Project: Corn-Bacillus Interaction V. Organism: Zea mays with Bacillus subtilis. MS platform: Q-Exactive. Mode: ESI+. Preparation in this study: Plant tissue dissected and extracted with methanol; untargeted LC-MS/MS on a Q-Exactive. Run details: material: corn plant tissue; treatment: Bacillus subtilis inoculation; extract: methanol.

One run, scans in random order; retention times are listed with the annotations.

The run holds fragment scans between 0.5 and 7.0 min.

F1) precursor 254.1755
109.052:37 122.060:116[C7H8NO+ loss of C7H16O2] 136.076:593[C8H10NO+ loss of C6H14O2] 137.084:104[C8H11NO+•] 140.071:179[C7H10NO2+ loss of C7H14O] 150.128:207[C10H16N+ loss of C4H8O3] 152.071:39 167.094:607[C9H13NO2+•] 168.098:81 176.143:53[C12H18N+ loss of C2H6O3] 204.138:103[C13H18NO+ loss of CH6O2] 208.170:59[C13H22NO+ loss of CH2O2] 236.165:999[C14H22NO2+ loss of H2O] 237.168:202 254.175:42[C14H24NO3+ precursor]
F2) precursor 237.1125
121.065:30 123.044:39 138.049:30 139.039:35 142.123:69 153.055:369[C8H9O3+ loss of C5H8O] 154.058:40 159.117:67[C12H15+ loss of CH2O4] 163.075:32 167.034:999[C8H7O4+ loss of C5H10] 168.037:92 177.055:43[C10H9O3+ loss of C3H8O] 181.086:49[C10H13O3+ loss of C3H4O] 196.060:50 201.091:41[C13H13O2+ loss of 2 H2O] 219.102:64[C13H15O3+ loss of H2O] 237.113:82[C13H17O4+ precursor]
F3) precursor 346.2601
79.054:164[C6H7+] 81.070:427[C6H9+] 83.086:150[C6H11+] 93.070:251[C7H9+] 95.086:262[C7H11+] 97.101:158[C7H13+] 105.070:209[C8H9+] 107.086:395[C8H11+] 109.101:358[C8H13+] 119.086:196[C9H11+] 121.101:172[C9H13+] 125.096:197[C8H13O+] 133.101:315[C10H13+] 135.117:149[C10H15+] 147.117:176[C11H15+ loss of C7H21NO5] 149.096:173[C10H13O+ loss of C8H23NO4] 149.133:373[C11H17+ loss of C7H19NO5] 155.107:241[C9H15O2+ loss of C9H21NO3] 159.117:259[C12H15+ loss of C6H21NO5] 173.118:770[C9H17O3+ loss of C9H19NO2] 189.112:176[C9H17O4+ loss of C9H19NO] 195.138:629 213.148:283[C12H21O3+ loss of C6H15NO2] 257.190:154[C18H25O+ loss of H11NO4] 275.200:999[C18H27O2+ loss of H9NO3] 276.204:248 293.210:159[C18H29O3+ loss of 2 H2O + NH3] 305.089:281
F4) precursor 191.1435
85.065:204[C5H9O+ loss of C8H10] 91.054:95[C7H7+ loss of C6H12O] 93.070:121[C7H9+ loss of C6H10O] 97.065:104[C6H9O+ loss of C7H10] 105.070:265[C8H9+ loss of C5H10O] 107.086:577[C8H11+ loss of C5H8O] 109.065:132[C7H9O+ loss of C6H10] 109.101:617[C8H13+ loss of C5H6O] 110.105:76 116.966:76 119.086:120[C9H11+ loss of C4H8O] 121.065:76[C8H9O+ loss of C5H10] 121.101:708[C9H13+ loss of C4H6O] 122.105:90 123.081:443[C8H11O+ loss of C5H8] 128.019:92 131.086:394[C10H11+ loss of C3H8O] 133.065:112[C9H9O+ loss of C4H10] 133.101:371[C10H13+ loss of C3H6O] 135.081:247[C9H11O+ loss of C4H8] 139.982:102 145.101:90[C11H13+ loss of C2H6O] 147.117:270[C11H15+ loss of C2H4O] 149.133:161[C11H17+ loss of C2H2O] 167.979:145 173.133:551[C13H17+ loss of H2O] 174.136:108 191.143:999[C13H19O+ precursor]
F5) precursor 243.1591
79.055:68[C6H7+ loss of C7H16O4] 81.034:667[C5H5O+ loss of C8H18O3] 81.070:219[C6H9+ loss of C7H14O4] 83.086:353[C6H11+ loss of C7H12O4] 91.054:227[C7H7+ loss of C6H16O4] 93.071:126[C7H9+ loss of C6H14O4] 95.049:291[C6H7O+ loss of C7H16O3] 95.087:182[C7H11+ loss of C6H12O4] 105.071:163 107.087:62[C8H11+ loss of C5H12O4] 109.102:62 111.082:153 119.087:168 121.102:161 131.087:185 133.103:176 147.117:280[C11H15+ loss of C2H8O4] 157.101:212[C12H13+ loss of CH10O4] 165.129:66 175.112:303[C12H15O+ loss of CH8O3] 193.122:999[C12H17O2+ loss of CH6O2] 194.129:144 197.014:62 211.133:449[C12H19O3+ loss of CH4O] 212.138:107 216.069:324 217.086:264 229.039:70
F6) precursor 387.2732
163.039:151 178.121:105[C9H17NNaO+] 201.057:78 205.131:999[C10H18N2NaO+ loss of C10H18N2O] 206.135:85
F7) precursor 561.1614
85.029:363[C4H5O2+] 87.045:55[C4H7O2+] 129.056:103 271.063:79 281.110:87 283.060:999[C16H11O5+] 284.067:195[C16H12O5+•] 295.064:205 297.079:68 307.062:160 309.081:245[C11H17O10+] 311.058:94 313.075:235 323.095:115 325.075:76 337.074:199 351.086:430[C20H15O6+] 353.144:67 369.100:71 379.081:799[C21H15O7+ loss of C6H14O6] 380.091:281 397.092:945[C21H17O8+ loss of C6H12O5] 398.102:211 415.104:641[C21H19O9+ loss of C6H10O4] 416.111:120[C21H20O9+•]
F8) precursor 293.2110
79.055:229[C6H7+] 81.070:599[C6H9+] 83.086:97[C6H11+] 90.978:176 91.055:263[C7H7+] 93.071:207[C7H9+] 95.085:369[C7H11+ loss of C11H18O3] 97.066:187[C6H9O+ loss of C12H20O2] 105.070:281[C8H9+ loss of C10H20O3] 107.085:441[C8H11+ loss of C10H18O3] 109.101:306[C8H13+ loss of C10H16O3] 119.087:230 121.103:193 123.081:174[C8H11O+ loss of C10H18O2] 123.118:165 131.087:161 133.101:336[C10H13+ loss of C8H16O3] 147.119:273 149.098:245 153.056:220 163.114:215 173.135:180 233.194:259 274.146:135 275.152:225 275.200:999[C18H27O2+ loss of H2O] 276.208:269[C18H28O2+•] 293.212:131[C18H29O3+ precursor]
F9) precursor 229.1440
95.049:57[C6H7O+ loss of C6H14O3] 95.086:46[C7H11+ loss of C5H10O4] 109.101:999[C8H13+ loss of C4H8O4] 110.105:105 119.086:58[C9H11+ loss of C3H10O4] 123.117:146[C9H15+ loss of C3H6O4] 127.112:477[C8H15O+ loss of C4H6O3] 128.115:51 133.101:53[C10H13+ loss of C2H8O4] 137.096:127[C9H13O+ loss of C3H8O3] 151.112:34 155.107:50[C9H15O2+ loss of C3H6O2] 161.096:97[C11H13O+ loss of CH8O3] 173.117:127[C9H17O3+ loss of C3H4O] 179.107:164[C11H15O2+ loss of CH6O2] 197.117:130[C11H17O3+ loss of CH4O]
F10) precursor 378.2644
140.107:999[C8H14NO+] 141.110:91 254.175:182[C14H24NO3+ loss of C8H12O] 255.178:37 378.264:584[C22H36NO4+ precursor]
F11) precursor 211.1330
79.054:187[C6H7+ loss of C6H12O3] 81.034:999[C5H5O+ loss of C7H14O2] 81.070:248[C6H9+ loss of C6H10O3] 83.049:314[C5H7O+ loss of C7H12O2] 83.086:461[C6H11+ loss of C6H8O3] 91.054:236[C7H7+ loss of C5H12O3] 93.070:160[C7H9+ loss of C5H10O3] 95.049:426[C6H7O+ loss of C6H12O2] 95.086:106[C7H11+ loss of C5H8O3] 97.065:159[C6H9O+ loss of C6H10O2] 97.101:138[C7H13+ loss of C5H6O3] 105.070:195[C8H9+ loss of C4H10O3] 107.049:83[C7H7O+ loss of C5H12O2] 107.086:113[C8H11+ loss of C4H8O3] 111.081:172[C7H11O+ loss of C5H8O2] 119.086:228[C9H11+ loss of C3H8O3] 121.101:104[C9H13+ loss of C3H6O3] 129.070:141[C10H9+ loss of C2H10O3] 131.086:156[C10H11+ loss of C2H8O3] 133.101:166[C10H13+ loss of C2H6O3] 147.117:219[C11H15+ loss of CH2O2 + H2O] 149.096:118[C10H13O+ loss of C2H6O2] 157.101:273[C12H13+ loss of 3 H2O] 166.050:106 175.112:278[C12H15O+ loss of 2 H2O] 193.122:642[C12H17O2+ loss of H2O] 194.126:112 211.133:256[C12H19O3+ precursor]
F12) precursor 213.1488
79.055:63[C6H7+ loss of C6H14O3] 81.035:36[C5H5O+ loss of C7H16O2] 81.070:127[C6H9+ loss of C6H12O3] 83.086:117[C6H11+ loss of C6H10O3] 84.961:40 85.066:41[C5H9O+ loss of C7H12O2] 87.044:77[C4H7O2+ loss of C8H14O] 88.077:80 91.055:35[C7H7+ loss of C5H14O3] 93.070:99[C7H9+ loss of C5H12O3] 95.086:77[C7H11+ loss of C5H10O3] 97.065:674[C6H9O+ loss of C6H12O2] 97.101:321[C7H13+ loss of C5H8O3] 98.068:65 107.086:133[C8H11+ loss of C4H10O3] 109.101:172[C8H13+ loss of C4H8O3] 117.071:43 125.096:273[C8H13O+ loss of C4H8O2] 131.087:38 133.103:38 135.117:62[C10H15+ loss of C2H6O3] 149.135:45 159.119:44 177.128:91[C12H17O+ loss of 2 H2O] 189.112:60 195.138:417[C12H19O2+ loss of H2O] 196.142:67 213.149:999[C12H21O3+ precursor]
F13) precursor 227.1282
81.070:142[C6H9+ loss of C6H10O4] 83.049:329[C5H7O+ loss of C7H12O3] 90.977:127 93.070:168[C7H9+ loss of C5H10O4] 95.086:100[C7H11+ loss of C5H8O4] 97.066:111[C6H9O+ loss of C6H10O3] 107.086:196[C8H11+ loss of C4H8O4] 109.101:213[C8H13+ loss of C4H6O4] 111.044:999[C6H7O2+ loss of C6H12O2] 111.081:247[C7H11O+ loss of C5H8O3] 121.101:143[C9H13+ loss of C3H6O4] 131.087:97 135.117:304[C10H15+ loss of C2H4O4] 145.101:212[C11H13+ loss of CH6O4] 149.098:109 153.127:683[C10H17O+ loss of C2H2O3] 154.133:98 163.112:697[C11H15O+ loss of CH2O2 + H2O] 163.941:190 164.116:124 173.096:144[C12H13O+ loss of 3 H2O] 181.122:658[C11H17O2+ loss of CH2O2] 181.953:98 182.127:121 191.107:460[C12H15O2+ loss of 2 H2O] 192.113:90 209.117:186[C12H17O3+ loss of H2O] 227.132:290
F14) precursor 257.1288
97.065:56[C6H9O+ loss of C9H8N2O] 122.060:52[C7H8NO+ loss of C8H9NO] 140.069:89 160.077:44[C10H10NO+ loss of C5H7NO] 164.073:78 184.115:87 187.089:60 197.084:77[C13H11NO+•] 200.097:97 201.105:48 201.139:103[C13H17N2+ loss of C2O2] 202.123:126[C13H16NO+ loss of C2HNO] 212.107:232[C14H14NO+ loss of CH3NO] 213.066:62[C12H9N2O2+ loss of C3H8] 214.113:51 227.085:37 228.093:275 229.098:315[C13H13N2O2+ loss of C2H4] 229.134:616[C14H17N2O+ loss of CO] 230.121:205 230.140:116 239.122:37 240.102:65[C15H14NO2+ loss of NH3] 241.102:67 242.105:369[C14H14N2O2+•] 243.109:67 244.048:49 257.128:999[C15H17N2O2+ precursor]
F15) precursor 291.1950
79.054:109[C6H7+] 81.034:210[C5H5O+] 81.070:211[C6H9+] 83.086:160[C6H11+] 91.054:96[C7H7+] 93.070:109[C7H9+ loss of C11H18O3] 95.049:150[C6H7O+ loss of C12H20O2] 105.070:140[C8H9+ loss of C10H18O3] 107.086:78[C8H11+ loss of C10H16O3] 109.065:76[C7H9O+ loss of C11H18O2] 111.080:105[C7H11O+ loss of C11H16O2] 119.085:124[C9H11+ loss of C9H16O3] 121.101:95[C9H13+ loss of C9H14O3] 125.098:73 131.086:88[C10H11+ loss of C8H16O3] 133.101:136[C10H13+ loss of C8H14O3] 145.101:77[C11H13+ loss of C7H14O3] 147.082:68 147.117:136[C11H15+ loss of C7H12O3] 149.096:108[C10H13O+ loss of C8H14O2] 157.101:102[C12H13+ loss of C6H14O3] 175.112:169[C12H15O+ loss of C6H12O2] 193.122:999[C12H17O2+ loss of C6H10O] 194.126:84 225.149:755[C13H21O3+ loss of C5H6] 226.152:86 273.184:152[C18H25O2+ loss of H2O] 291.195:351[C18H27O3+ precursor]
F16) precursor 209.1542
84.960:98 95.049:34 95.086:42[C7H11+ loss of C6H10O2] 105.070:33 107.086:58[C8H11+ loss of C5H10O2] 109.065:999[C7H9O+ loss of C6H12O] 109.101:152[C8H13+ loss of C5H8O2] 110.069:83 121.101:34 123.080:107[C8H11O+ loss of C5H10O] 131.086:80[C10H11+ loss of C3H10O2] 133.101:33 135.080:323[C9H11O+ loss of C4H10O] 136.086:37 149.098:33 151.112:37 153.091:36 173.133:107[C13H17+ loss of 2 H2O] 191.143:291[C13H19O+ loss of H2O] 192.146:53 209.154:99[C13H21O2+ precursor]
F17) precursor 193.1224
79.054:50[C6H7+ loss of C6H10O2] 81.034:420[C5H5O+ loss of C7H12O] 81.070:42[C6H9+ loss of C6H8O2] 83.086:76[C6H11+ loss of C6H6O2] 91.054:65[C7H7+ loss of C5H10O2] 93.070:43[C7H9+ loss of C5H8O2] 95.049:181[C6H7O+ loss of C6H10O] 105.070:61[C8H9+ loss of C4H8O2] 107.049:92[C7H7O+ loss of C5H10O] 110.060:53 119.049:164[C8H7O+ loss of C4H10O] 119.085:54[C9H11+ loss of C3H6O2] 120.053:35 129.070:36 131.086:42[C10H11+ loss of C2H6O2] 133.065:64[C9H9O+ loss of C3H8O] 133.101:31 135.044:999[C8H7O2+ loss of C4H10] 136.048:47 147.117:34 157.101:45[C12H13+ loss of 2 H2O] 166.050:86 175.112:38 193.122:60[C12H17O2+ precursor]

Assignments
F1 (254.1755): C14H24NO3+; most likely C14H23NO3 as [M+H]+. No structure assigned. Estimated probability 0.95. Retention time: 3.39 min.
F2 (237.1125): Best ion formula, uncertain: C13H17O4+. Retention time: 3.32 min.
F3 (346.2601): C18H36NO5+; most likely C18H32O5 as [M+NH4]+. No structure assigned. Likely class: Fatty Acyls. Estimated probability 0.98. Retention time: 3.57 min.
F4 (191.1435): The ion is C13H19O+. Estimated probability 1.00. Retention time: 3.19 min.
F5 (243.1591): C13H23O4+; most likely C13H22O4 as [M+H]+. No structure assigned. Estimated probability 0.94. Retention time: 3.66 min.
F6 (387.2732): The ion is C20H36N4NaO2+. Estimated probability 0.98. Retention time: 2.89 min.
F7 (561.1614): [M+H]+ of C27H28O13: cassiaoccidentalin A, CC1OC(c2c(O)cc3oc(-c4ccc(O)cc4)cc(=O)c3c2O)C(OC2OC(C)C(O)C(O)C2O)C(=O)C1O, or an isomer much like it. Likely class: Flavonoids. Retention time: 3.11 min.
Chance of each structure for C27H28O13 [M+H]+: 0.17 cassiaoccidentalin A, CC1OC(c2c(O)cc3oc(-c4ccc(O)cc4)cc(=O)c3c2O)C(OC2OC(C)C(O)C(O)C2O)C(=O)C1O | 0.04 CC1OC(c2c(O)cc(O)c3c(=O)cc(-c4ccc(O)cc4)oc23)C(OC2OC(C)C(O)C(O)C2O)C(=O)C1O | 0.79 none of these
F8 (293.2110): The ion is C18H29O3+. Likely class: Fatty Acyls. Retention time: 3.61 min.
F9 (229.1440): C12H21O4+; most likely C12H20O4 as [M+H]+. No structure assigned. Likely class: Keto acids and derivatives. Retention time: 3.32 min.
F10 (378.2644): The ion is C22H36NO4+. Retention time: 3.77 min.
F11 (211.1330): The ion is C12H19O3+. Retention time: 2.87 min.
F12 (213.1488): The ion is C12H21O3+. Retention time: 2.90 min.
F13 (227.1282): The ion is C12H19O4+. Retention time: 3.00 min.
F14 (257.1288): The ion is C15H17N2O2+. Estimated probability 1.00. Retention time: 3.23 min.
F15 (291.1950): The ion is C18H27O3+. Estimated probability 1.00. Retention time: 3.80 min.
F16 (209.1542): C13H21O2+; most likely C13H20O2 as [M+H]+. No structure assigned. Retention time: 3.22 min.
F17 (193.1224): The ion is C12H17O2+. May be an in-source fragment. Estimated probability 0.98. Retention time: 3.83 min.
